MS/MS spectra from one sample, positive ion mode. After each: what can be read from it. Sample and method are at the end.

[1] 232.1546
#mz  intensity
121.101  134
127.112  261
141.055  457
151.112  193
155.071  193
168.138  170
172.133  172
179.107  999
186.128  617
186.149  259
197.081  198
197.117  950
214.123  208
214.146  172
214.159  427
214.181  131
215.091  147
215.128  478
Ion formula C11H22NO4+; adduct and structure open. RT = 520 s.
Annotated peaks: 127.112 C8H15O+ (C3H7NO3 lost); 151.112 C10H15O+ (CH7NO3 lost); 155.071 C8H11O3+ (C3H11NO lost); 168.138 C10H18NO+ (CH2O2 + H2O lost); 172.133 C9H18NO2+ (C2H4O2 lost); 179.107 C11H15O2+ (2 H2O + NH3 lost); 186.149 C10H20NO2+ (CH2O2 lost); 197.117 C11H17O3+ (H2O + NH3 lost); 215.128 C11H19O4+ (NH3 lost)

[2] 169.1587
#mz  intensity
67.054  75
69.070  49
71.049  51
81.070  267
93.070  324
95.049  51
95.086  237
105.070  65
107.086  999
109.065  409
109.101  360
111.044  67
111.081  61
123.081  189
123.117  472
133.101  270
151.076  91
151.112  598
Likely formula C11H20O ([M+H]+, ion C11H21O+). RT = 525 s.
Annotated peaks: 67.054 C5H7+ (C6H14O lost); 69.070 C5H9+ (C6H12O lost); 71.049 C4H7O+ (C7H14 lost); 81.070 C6H9+ (C5H12O lost); 95.086 C7H11+ (C4H10O lost); 107.086 C8H11+ (C3H10O lost); 109.101 C8H13+ (C3H8O lost); 111.081 C7H11O+ (C4H10 lost); 123.117 C9H15+ (C2H6O lost)

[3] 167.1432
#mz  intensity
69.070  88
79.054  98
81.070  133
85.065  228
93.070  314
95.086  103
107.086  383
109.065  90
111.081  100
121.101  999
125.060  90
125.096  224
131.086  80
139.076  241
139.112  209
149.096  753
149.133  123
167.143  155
Ion formula C11H19O+; adduct and structure open. RT = 527 s.
Annotated peaks: 69.070 C5H9+ (C6H10O lost); 79.054 C6H7+ (C5H12O lost); 81.070 C6H9+ (C5H10O lost); 85.065 C5H9O+ (C6H10 lost); 93.070 C7H9+ (C4H10O lost); 95.086 C7H11+ (C4H8O lost); 107.086 C8H11+ (C3H8O lost); 109.065 C7H9O+ (C4H10 lost); 111.081 C7H11O+ (C4H8 lost); 125.096 C8H13O+ (C3H6 lost); 139.112 C9H15O+ (C2H4 lost); 149.133 C11H17+ (H2O lost); 167.143 C11H19O+ precursor

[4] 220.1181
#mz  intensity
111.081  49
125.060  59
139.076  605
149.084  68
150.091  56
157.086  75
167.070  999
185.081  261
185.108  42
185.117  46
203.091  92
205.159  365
Likely formula C9H14O5 ([M+NH4]+, ion C9H18NO5+). RT = 527 s.
Annotated peaks: 111.081 C7H11O+ (C2H7NO4 lost); 125.060 C7H9O2+ (C2H9NO3 lost); 139.076 C8H11O2+ (CH7NO3 lost); 157.086 C8H13O3+ (CH5NO2 lost); 167.070 C9H11O3+ (2 H2O + NH3 lost); 185.081 C9H13O4+ (H2O + NH3 lost); 203.091 C9H15O5+ (NH3 lost)

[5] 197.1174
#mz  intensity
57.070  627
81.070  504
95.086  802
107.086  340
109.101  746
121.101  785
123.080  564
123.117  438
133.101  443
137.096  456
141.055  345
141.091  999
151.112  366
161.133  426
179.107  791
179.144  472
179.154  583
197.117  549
Ion formula C11H17O3+; adduct and structure open. RT = 533 s.
Annotated peaks: 57.070 C4H9+ (C7H8O3 lost); 81.070 C6H9+ (C5H8O3 lost); 95.086 C7H11+ (C4H6O3 lost); 107.086 C8H11+ (C3H6O3 lost); 109.101 C8H13+ (C3H4O3 lost); 123.080 C8H11O+ (C3H6O2 lost); 123.117 C9H15+ (C2H2O3 lost); 133.101 C10H13+ (CH2O2 + H2O lost); 137.096 C9H13O+ (C2H4O2 lost); 141.055 C7H9O3+ (C4H8 lost); 141.091 C8H13O2+ (C3H4O lost); 151.112 C10H15O+ (CH2O2 lost); 179.107 C11H15O2+ (H2O lost); 197.117 C11H17O3+ precursor

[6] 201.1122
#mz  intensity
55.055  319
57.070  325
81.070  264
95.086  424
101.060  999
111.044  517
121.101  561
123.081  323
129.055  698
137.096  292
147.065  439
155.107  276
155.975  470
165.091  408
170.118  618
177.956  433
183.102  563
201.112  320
Ion formula C10H17O4+; adduct and structure open. RT = 535 s.
Annotated peaks: 55.055 C4H7+ (C6H10O4 lost); 57.070 C4H9+ (C6H8O4 lost); 81.070 C6H9+ (C4H8O4 lost); 95.086 C7H11+ (C3H6O4 lost); 101.060 C5H9O2+ (C5H8O2 lost); 111.044 C6H7O2+ (C4H10O2 lost); 123.081 C8H11O+ (C2H6O3 lost); 129.055 C6H9O3+ (C4H8O lost); 137.096 C9H13O+ (CH2O2 + H2O lost); 147.065 C6H11O4+ (C4H6 lost); 155.107 C9H15O2+ (CH2O2 lost); 165.091 C10H13O2+ (2 H2O lost); 183.102 C10H15O3+ (H2O lost); 201.112 C10H17O4+ precursor

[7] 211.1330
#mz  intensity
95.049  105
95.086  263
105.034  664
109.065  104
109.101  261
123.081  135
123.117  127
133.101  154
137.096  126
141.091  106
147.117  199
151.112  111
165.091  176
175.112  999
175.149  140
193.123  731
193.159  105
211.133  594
Ion formula C12H19O3+; adduct and structure open. RT = 537 s.
Annotated peaks: 95.049 C6H7O+ (C6H12O2 lost); 95.086 C7H11+ (C5H8O3 lost); 105.034 C7H5O+ (C5H14O2 lost); 109.065 C7H9O+ (C5H10O2 lost); 109.101 C8H13+ (C4H6O3 lost); 123.081 C8H11O+ (C4H8O2 lost); 123.117 C9H15+ (C3H4O3 lost); 133.101 C10H13+ (C2H6O3 lost); 137.096 C9H13O+ (C3H6O2 lost); 141.091 C8H13O2+ (C4H6O lost); 147.117 C11H15+ (CH2O2 + H2O lost); 151.112 C10H15O+ (C2H4O2 lost); 165.091 C10H13O2+ (C2H6O lost); 175.112 C12H15O+ (2 H2O lost); 193.123 C12H17O2+ (H2O lost); 211.133 C12H19O3+ precursor

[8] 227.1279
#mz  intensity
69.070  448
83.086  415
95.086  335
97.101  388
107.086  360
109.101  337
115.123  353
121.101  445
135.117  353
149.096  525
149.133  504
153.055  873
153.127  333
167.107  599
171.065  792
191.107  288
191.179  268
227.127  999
Ion formula C12H19O4+; adduct and structure open. RT = 537 s.
Annotated peaks: 69.070 C5H9+ (C7H10O4 lost); 83.086 C6H11+ (C6H8O4 lost); 95.086 C7H11+ (C5H8O4 lost); 97.101 C7H13+ (C5H6O4 lost); 107.086 C8H11+ (C4H8O4 lost); 109.101 C8H13+ (C4H6O4 lost); 135.117 C10H15+ (C2H4O4 lost); 149.096 C10H13O+ (C2H6O3 lost); 149.133 C11H17+ (CH2O4 lost); 153.055 C8H9O3+ (C4H10O lost); 153.127 C10H17O+ (C2H2O3 lost); 167.107 C10H15O2+ (C2H4O2 lost); 171.065 C8H11O4+ (C4H8 lost); 191.107 C12H15O2+ (2 H2O lost); 227.127 C12H19O4+ precursor

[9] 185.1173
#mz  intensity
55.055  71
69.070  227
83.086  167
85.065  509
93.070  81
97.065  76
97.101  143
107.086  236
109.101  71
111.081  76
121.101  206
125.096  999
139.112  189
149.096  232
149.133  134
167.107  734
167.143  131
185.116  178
Likely formula C10H16O3 ([M+H]+, ion C10H17O3+). RT = 540 s.
Ranked candidates for C10H16O3 [M+H]+: 0.14 3-isopropenyl-6-oxoheptanoic acid, C=C(C)C(CCC(C)=O)CC(=O)O; 0.86 other
Annotated peaks: 55.055 C4H7+ (C6H10O3 lost); 69.070 C5H9+ (C5H8O3 lost); 83.086 C6H11+ (C4H6O3 lost); 85.065 C5H9O+ (C5H8O2 lost); 93.070 C7H9+ (C3H8O3 lost); 97.065 C6H9O+ (C4H8O2 lost); 97.101 C7H13+ (C3H4O3 lost); 107.086 C8H11+ (C2H6O3 lost); 109.101 C8H13+ (C2H4O3 lost); 111.081 C7H11O+ (C3H6O2 lost); 125.096 C8H13O+ (C2H4O2 lost); 139.112 C9H15O+ (CH2O2 lost); 149.096 C10H13O+ (2 H2O lost); 167.107 C10H15O2+ (H2O lost); 185.116 C10H17O3+ precursor

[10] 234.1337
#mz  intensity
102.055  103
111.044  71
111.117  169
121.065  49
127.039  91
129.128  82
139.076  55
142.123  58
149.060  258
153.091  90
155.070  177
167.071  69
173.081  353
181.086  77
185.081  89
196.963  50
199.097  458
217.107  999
Likely formula C10H16O5 ([M+NH4]+, ion C10H20NO5+). RT = 542 s.
Annotated peaks: 111.044 C6H7O2+ (C4H13NO3 lost); 111.117 C8H15+ (C2H5NO5 lost); 121.065 C8H9O+ (C2H11NO4 lost); 127.039 C6H7O3+ (C4H13NO2 lost); 129.128 C8H17O+ (C2H3NO4 lost); 139.076 C8H11O2+ (C2H9NO3 lost); 149.060 C9H9O2+ (CH11NO3 lost); 153.091 C9H13O2+ (CH7NO3 lost); 155.070 C8H11O3+ (C2H9NO2 lost); 167.071 C9H11O3+ (CH9NO2 lost); 173.081 C8H13O4+ (C2H7NO lost); 181.086 C10H13O3+ (2 H2O + NH3 lost); 185.081 C9H13O4+ (CH7NO lost); 199.097 C10H15O4+ (H2O + NH3 lost); 217.107 C10H17O5+ (NH3 lost)

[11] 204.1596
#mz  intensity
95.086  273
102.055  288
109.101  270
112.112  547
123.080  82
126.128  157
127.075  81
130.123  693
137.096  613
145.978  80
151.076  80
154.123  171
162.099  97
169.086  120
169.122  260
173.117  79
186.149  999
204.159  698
Ion formula C10H22NO3+; adduct and structure open. RT = 543 s.
Annotated peaks: 95.086 C7H11+ (C3H11NO3 lost); 102.055 C4H8NO2+ (C6H14O lost); 109.101 C8H13+ (C2H9NO3 lost); 112.112 C7H14N+ (C3H8O3 lost); 123.080 C8H11O+ (C2H11NO2 lost); 126.128 C8H16N+ (C2H6O3 lost); 127.075 C7H11O2+ (C3H11NO lost); 130.123 C7H16NO+ (C3H6O2 lost); 137.096 C9H13O+ (CH9NO2 lost); 154.123 C9H16NO+ (CH6O2 lost); 169.122 C10H17O2+ (H2O + NH3 lost); 173.117 C9H17O3+ (CH5N lost); 186.149 C10H20NO2+ (H2O lost); 204.159 C10H22NO3+ precursor

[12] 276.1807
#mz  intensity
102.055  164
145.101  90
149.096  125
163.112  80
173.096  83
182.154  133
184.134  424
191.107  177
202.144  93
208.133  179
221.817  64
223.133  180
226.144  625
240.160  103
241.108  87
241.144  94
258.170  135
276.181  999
Likely formula C13H25NO5 ([M+H]+, ion C13H26NO5+). RT = 544 s.
Annotated peaks: 102.055 C4H8NO2+ (C9H18O3 lost); 145.101 C11H13+ (C2H13NO5 lost); 149.096 C10H13O+ (C3H13NO4 lost); 163.112 C11H15O+ (C2H11NO4 lost); 173.096 C12H13O+ (CH13NO4 lost); 182.154 C11H20NO+ (C2H6O4 lost); 184.134 C10H18NO2+ (C3H8O3 lost); 191.107 C12H15O2+ (CH11NO3 lost); 202.144 C10H20NO3+ (C3H6O2 lost); 208.133 C12H18NO2+ (CH8O3 lost); 223.133 C13H19O3+ (2 H2O + NH3 lost); 226.144 C12H20NO3+ (CH6O2 lost); 240.160 C13H22NO3+ (2 H2O lost); 241.144 C13H21O4+ (H2O + NH3 lost); 258.170 C13H24NO4+ (H2O lost); 276.181 C13H26NO5+ precursor

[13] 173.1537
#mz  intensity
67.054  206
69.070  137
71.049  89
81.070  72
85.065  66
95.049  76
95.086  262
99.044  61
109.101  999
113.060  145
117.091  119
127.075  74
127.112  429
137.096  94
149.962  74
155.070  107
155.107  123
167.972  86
Likely formula C10H20O2 ([M+H]+, ion C10H21O2+). RT = 545 s.
Annotated peaks: 67.054 C5H7+ (C5H14O2 lost); 69.070 C5H9+ (C5H12O2 lost); 71.049 C4H7O+ (C6H14O lost); 81.070 C6H9+ (C4H12O2 lost); 85.065 C5H9O+ (C5H12O lost); 95.086 C7H11+ (C3H10O2 lost); 109.101 C8H13+ (C2H8O2 lost); 117.091 C6H13O2+ (C4H8 lost); 127.112 C8H15O+ (C2H6O lost)

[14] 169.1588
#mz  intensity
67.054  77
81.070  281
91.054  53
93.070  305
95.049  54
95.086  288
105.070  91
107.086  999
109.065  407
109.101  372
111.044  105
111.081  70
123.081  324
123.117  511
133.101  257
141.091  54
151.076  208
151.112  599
Likely formula C11H20O ([M+H]+, ion C11H21O+). RT = 550 s.
Annotated peaks: 67.054 C5H7+ (C6H14O lost); 81.070 C6H9+ (C5H12O lost); 95.086 C7H11+ (C4H10O lost); 107.086 C8H11+ (C3H10O lost); 109.101 C8H13+ (C3H8O lost); 111.081 C7H11O+ (C4H10 lost); 123.117 C9H15+ (C2H6O lost)

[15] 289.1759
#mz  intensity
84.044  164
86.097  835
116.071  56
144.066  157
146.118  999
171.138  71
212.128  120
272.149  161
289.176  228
Likely formula C13H24N2O5 ([M+H]+, ion C13H25N2O5+). Likely class: Carboxylic acids and derivatives. RT = 552 s.
Ranked candidates for C13H24N2O5 [M+H]+: 0.13 COC(=O)C(N)CCC(=O)NC(CC(C)C)C(=O)OC (in silico); 0.87 other
Annotated peaks: 84.044 C4H6NO+; 86.097 C5H12N+; 116.071 C5H10NO2+ (C8H15NO3 lost); 144.066 C6H10NO3+ (C7H15NO2 lost); 146.118 C7H16NO2+ (C6H9NO3 lost); 171.138 C10H19O2+ (C3H6N2O3 lost); 212.128 C11H18NO3+ (C2H7NO2 lost); 272.149 C13H22NO5+ (NH3 lost); 289.176 C13H25N2O5+ precursor

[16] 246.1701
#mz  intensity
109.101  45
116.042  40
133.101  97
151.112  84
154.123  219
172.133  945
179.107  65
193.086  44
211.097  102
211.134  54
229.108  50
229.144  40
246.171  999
Ion formula C12H24NO4+; adduct and structure open. RT = 553 s.
Annotated peaks: 109.101 C8H13+ (C4H11NO4 lost); 133.101 C10H13+ (C2H11NO4 lost); 151.112 C10H15O+ (C2H9NO3 lost); 154.123 C9H16NO+ (C3H8O3 lost); 172.133 C9H18NO2+ (C3H6O2 lost); 179.107 C11H15O2+ (CH9NO2 lost); 211.134 C12H19O3+ (H2O + NH3 lost); 229.144 C12H21O4+ (NH3 lost); 246.171 C12H24NO4+ precursor

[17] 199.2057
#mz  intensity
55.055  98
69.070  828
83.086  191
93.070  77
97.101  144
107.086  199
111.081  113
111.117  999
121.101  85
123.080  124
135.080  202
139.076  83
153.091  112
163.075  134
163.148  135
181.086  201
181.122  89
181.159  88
Likely formula C13H26O ([M+H]+, ion C13H27O+). RT = 554 s.
Annotated peaks: 55.055 C4H7+ (C9H20O lost); 69.070 C5H9+ (C8H18O lost); 83.086 C6H11+ (C7H16O lost); 97.101 C7H13+ (C6H14O lost); 111.117 C8H15+ (C5H12O lost)

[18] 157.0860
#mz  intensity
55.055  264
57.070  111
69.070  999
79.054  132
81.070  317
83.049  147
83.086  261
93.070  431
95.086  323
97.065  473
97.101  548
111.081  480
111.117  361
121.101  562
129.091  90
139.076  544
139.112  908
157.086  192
Ion formula C8H13O3+; adduct and structure open. RT = 561 s.
Annotated peaks: 55.055 C4H7+ (C4H6O3 lost); 57.070 C4H9+ (C4H4O3 lost); 69.070 C5H9+ (C3H4O3 lost); 79.054 C6H7+ (C2H6O3 lost); 81.070 C6H9+ (C2H4O3 lost); 83.049 C5H7O+ (C3H6O2 lost); 83.086 C6H11+ (C2H2O3 lost); 93.070 C7H9+ (CH2O2 + H2O lost); 95.086 C7H11+ (CH2O3 lost); 97.065 C6H9O+ (C2H4O2 lost); 111.081 C7H11O+ (CH2O2 lost); 129.091 C7H13O2+ (CO lost); 139.076 C8H11O2+ (H2O lost); 157.086 C8H13O3+ precursor

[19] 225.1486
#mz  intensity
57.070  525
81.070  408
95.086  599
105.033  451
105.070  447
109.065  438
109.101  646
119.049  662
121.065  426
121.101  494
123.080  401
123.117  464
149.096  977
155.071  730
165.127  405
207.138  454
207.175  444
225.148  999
Ion formula C13H21O3+; adduct and structure open. RT = 568 s.
Annotated peaks: 57.070 C4H9+ (C9H12O3 lost); 81.070 C6H9+ (C7H12O3 lost); 95.086 C7H11+ (C6H10O3 lost); 105.033 C7H5O+ (C6H16O2 lost); 105.070 C8H9+ (C5H12O3 lost); 109.065 C7H9O+ (C6H12O2 lost); 109.101 C8H13+ (C5H8O3 lost); 119.049 C8H7O+ (C5H14O2 lost); 121.065 C8H9O+ (C5H12O2 lost); 123.080 C8H11O+ (C5H10O2 lost); 123.117 C9H15+ (C4H6O3 lost); 149.096 C10H13O+ (C3H8O2 lost); 155.071 C8H11O3+ (C5H10 lost); 165.127 C11H17O+ (C2H4O2 lost); 207.138 C13H19O2+ (H2O lost); 225.148 C13H21O3+ precursor

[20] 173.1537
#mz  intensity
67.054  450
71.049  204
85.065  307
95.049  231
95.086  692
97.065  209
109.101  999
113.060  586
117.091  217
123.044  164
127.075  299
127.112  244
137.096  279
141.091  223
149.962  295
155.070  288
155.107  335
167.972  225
Likely formula C10H20O2 ([M+H]+, ion C10H21O2+). RT = 570 s.
Annotated peaks: 67.054 C5H7+ (C5H14O2 lost); 71.049 C4H7O+ (C6H14O lost); 85.065 C5H9O+ (C5H12O lost); 95.086 C7H11+ (C3H10O2 lost); 109.101 C8H13+ (C2H8O2 lost); 117.091 C6H13O2+ (C4H8 lost); 127.112 C8H15O+ (C2H6O lost)

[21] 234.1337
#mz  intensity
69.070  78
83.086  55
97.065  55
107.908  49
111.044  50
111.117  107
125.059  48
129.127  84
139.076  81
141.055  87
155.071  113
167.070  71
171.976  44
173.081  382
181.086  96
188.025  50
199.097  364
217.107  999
Likely formula C10H16O5 ([M+NH4]+, ion C10H20NO5+). RT = 572 s.
Annotated peaks: 69.070 C5H9+ (C5H11NO5 lost); 83.086 C6H11+ (C4H9NO5 lost); 97.065 C6H9O+ (C4H11NO4 lost); 111.044 C6H7O2+ (C4H13NO3 lost); 111.117 C8H15+ (C2H5NO5 lost); 125.059 C7H9O2+ (C3H11NO3 lost); 129.127 C8H17O+ (C2H3NO4 lost); 139.076 C8H11O2+ (C2H9NO3 lost); 141.055 C7H9O3+ (C3H11NO2 lost); 155.071 C8H11O3+ (C2H9NO2 lost); 167.070 C9H11O3+ (CH9NO2 lost); 173.081 C8H13O4+ (C2H7NO lost); 181.086 C10H13O3+ (2 H2O + NH3 lost); 199.097 C10H15O4+ (H2O + NH3 lost); 217.107 C10H17O5+ (NH3 lost)

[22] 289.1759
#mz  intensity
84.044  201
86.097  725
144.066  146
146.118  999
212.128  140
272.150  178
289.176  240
Likely formula C13H24N2O5 ([M+H]+, ion C13H25N2O5+). RT = 573 s.
Ranked candidates for C13H24N2O5 [M+H]+: 0.13 COC(=O)C(N)CCC(=O)NC(CC(C)C)C(=O)OC (in silico); 0.87 other
Annotated peaks: 84.044 C4H6NO+; 86.097 C5H12N+; 144.066 C6H10NO3+ (C7H15NO2 lost); 146.118 C7H16NO2+ (C6H9NO3 lost); 212.128 C11H18NO3+ (C2H7NO2 lost); 272.150 C13H22NO5+ (NH3 lost); 289.176 C13H25N2O5+ precursor

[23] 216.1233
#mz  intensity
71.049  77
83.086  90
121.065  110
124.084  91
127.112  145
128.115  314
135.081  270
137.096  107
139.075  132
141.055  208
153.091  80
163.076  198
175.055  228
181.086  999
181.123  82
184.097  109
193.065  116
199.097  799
Likely formula C10H14O4 ([M+NH4]+, ion C10H18NO4+). RT = 579 s.
Ranked candidates for C10H14O4 [M+NH4]+: 0.18 1-(2-methyl-5-oxooxolan-2-yl)pentane-1,4-dione, CC(=O)CCC(=O)C1(C)CCC(=O)O1; 0.82 other
Annotated peaks: 71.049 C4H7O+ (C6H11NO3 lost); 83.086 C6H11+ (C4H7NO4 lost); 121.065 C8H9O+ (C2H9NO3 lost); 127.112 C8H15O+ (C2H3NO3 lost); 135.081 C9H11O+ (CH7NO3 lost); 137.096 C9H13O+ (CH5NO3 lost); 139.075 C8H11O2+ (C2H7NO2 lost); 141.055 C7H9O3+ (C3H9NO lost); 153.091 C9H13O2+ (CH5NO2 lost); 163.076 C10H11O2+ (2 H2O + NH3 lost); 181.086 C10H13O3+ (H2O + NH3 lost); 184.097 C9H14NO3+ (CH4O lost); 199.097 C10H15O4+ (NH3 lost)

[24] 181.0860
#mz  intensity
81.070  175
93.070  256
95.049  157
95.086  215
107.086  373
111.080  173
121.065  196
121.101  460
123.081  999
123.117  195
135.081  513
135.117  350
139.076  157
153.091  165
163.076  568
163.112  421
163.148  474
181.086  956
Ion formula C10H13O3+; adduct and structure open. RT = 585 s.
Annotated peaks: 81.070 C6H9+ (C4H4O3 lost); 93.070 C7H9+ (C3H4O3 lost); 95.049 C6H7O+ (C4H6O2 lost); 95.086 C7H11+ (C3H2O3 lost); 107.086 C8H11+ (C2H2O3 lost); 111.080 C7H11O+ (C3H2O2 lost); 121.065 C8H9O+ (C2H4O2 lost); 123.081 C8H11O+ (C2H2O2 lost); 135.081 C9H11O+ (CH2O2 lost); 139.076 C8H11O2+ (C2H2O lost); 153.091 C9H13O2+ (CO lost); 163.076 C10H11O2+ (H2O lost); 181.086 C10H13O3+ precursor

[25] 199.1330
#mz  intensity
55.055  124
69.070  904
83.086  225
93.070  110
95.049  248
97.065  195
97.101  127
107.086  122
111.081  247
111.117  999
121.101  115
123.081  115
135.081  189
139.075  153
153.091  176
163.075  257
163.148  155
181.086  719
Ion formula C11H19O3+; adduct and structure open. RT = 588 s.
Annotated peaks: 55.055 C4H7+ (C7H12O3 lost); 69.070 C5H9+ (C6H10O3 lost); 83.086 C6H11+ (C5H8O3 lost); 93.070 C7H9+ (C4H10O3 lost); 95.049 C6H7O+ (C5H12O2 lost); 97.065 C6H9O+ (C5H10O2 lost); 97.101 C7H13+ (C4H6O3 lost); 107.086 C8H11+ (C3H8O3 lost); 111.081 C7H11O+ (C4H8O2 lost); 111.117 C8H15+ (C3H4O3 lost); 123.081 C8H11O+ (C3H8O2 lost); 135.081 C9H11O+ (C2H8O2 lost); 139.075 C8H11O2+ (C3H8O lost); 153.091 C9H13O2+ (C2H6O lost)

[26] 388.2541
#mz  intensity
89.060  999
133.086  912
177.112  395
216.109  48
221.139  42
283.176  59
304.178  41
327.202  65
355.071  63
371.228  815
Best structure, with high confidence: Octaethylene glycol, OCCOCCOCCOCCOCCOCCOCCOCCO (C16H34O9, [M+NH4]+). RT = 592 s.
Ranked candidates for C16H34O9 [M+NH4]+: 0.91 Octaethylene glycol, OCCOCCOCCOCCOCCOCCOCCOCCO; 0.09 other
Annotated peaks: 89.060 C4H9O2+; 133.086 C6H13O3+; 177.112 C8H17O4+; 283.176 C12H27O7+ (C4H11NO2 lost); 327.202 C14H31O8+ (C2H7NO lost); 371.228 C16H35O9+ (NH3 lost)

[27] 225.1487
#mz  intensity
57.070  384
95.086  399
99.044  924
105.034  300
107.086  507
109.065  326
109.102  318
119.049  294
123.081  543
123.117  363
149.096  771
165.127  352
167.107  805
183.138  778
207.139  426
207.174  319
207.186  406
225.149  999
Ion formula C13H21O3+; adduct and structure open. RT = 593 s.
Annotated peaks: 57.070 C4H9+ (C9H12O3 lost); 95.086 C7H11+ (C6H10O3 lost); 99.044 C5H7O2+ (C8H14O lost); 105.034 C7H5O+ (C6H16O2 lost); 107.086 C8H11+ (C5H10O3 lost); 109.065 C7H9O+ (C6H12O2 lost); 109.102 C8H13+ (C5H8O3 lost); 119.049 C8H7O+ (C5H14O2 lost); 123.081 C8H11O+ (C5H10O2 lost); 123.117 C9H15+ (C4H6O3 lost); 149.096 C10H13O+ (C3H8O2 lost); 165.127 C11H17O+ (C2H4O2 lost); 167.107 C10H15O2+ (C3H6O lost); 183.138 C11H19O2+ (C2H2O lost); 207.139 C13H19O2+ (H2O lost); 225.149 C13H21O3+ precursor

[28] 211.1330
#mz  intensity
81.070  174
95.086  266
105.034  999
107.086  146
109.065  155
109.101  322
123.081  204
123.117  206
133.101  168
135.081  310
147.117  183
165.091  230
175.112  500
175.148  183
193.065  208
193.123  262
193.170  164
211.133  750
Ion formula C12H19O3+; adduct and structure open. RT = 598 s.
Annotated peaks: 81.070 C6H9+ (C6H10O3 lost); 95.086 C7H11+ (C5H8O3 lost); 105.034 C7H5O+ (C5H14O2 lost); 107.086 C8H11+ (C4H8O3 lost); 109.065 C7H9O+ (C5H10O2 lost); 109.101 C8H13+ (C4H6O3 lost); 123.081 C8H11O+ (C4H8O2 lost); 123.117 C9H15+ (C3H4O3 lost); 133.101 C10H13+ (C2H6O3 lost); 135.081 C9H11O+ (C3H8O2 lost); 147.117 C11H15+ (CH2O2 + H2O lost); 165.091 C10H13O2+ (C2H6O lost); 175.112 C12H15O+ (2 H2O lost); 193.123 C12H17O2+ (H2O lost); 211.133 C12H19O3+ precursor

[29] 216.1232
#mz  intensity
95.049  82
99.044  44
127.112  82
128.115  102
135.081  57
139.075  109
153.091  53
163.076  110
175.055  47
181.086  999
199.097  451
Ion formula C10H18NO4+; adduct and structure open. RT = 600 s.
Annotated peaks: 95.049 C6H7O+ (C4H11NO3 lost); 99.044 C5H7O2+ (C5H11NO2 lost); 127.112 C8H15O+ (C2H3NO3 lost); 135.081 C9H11O+ (CH7NO3 lost); 139.075 C8H11O2+ (C2H7NO2 lost); 153.091 C9H13O2+ (CH5NO2 lost); 163.076 C10H11O2+ (2 H2O + NH3 lost); 181.086 C10H13O3+ (H2O + NH3 lost); 199.097 C10H15O4+ (NH3 lost)

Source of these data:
Listed for the study as a whole: Synechococcus, environmental samples
Acquired on: Q Exactive HF
Preparation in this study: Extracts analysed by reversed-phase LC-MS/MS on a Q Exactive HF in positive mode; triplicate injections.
Run details: material: algae extract; method: positive mode LC-MS/MS, Q Exactive HF
Data set: DOM Interlab-LCMS 2021 - Lab24
Repository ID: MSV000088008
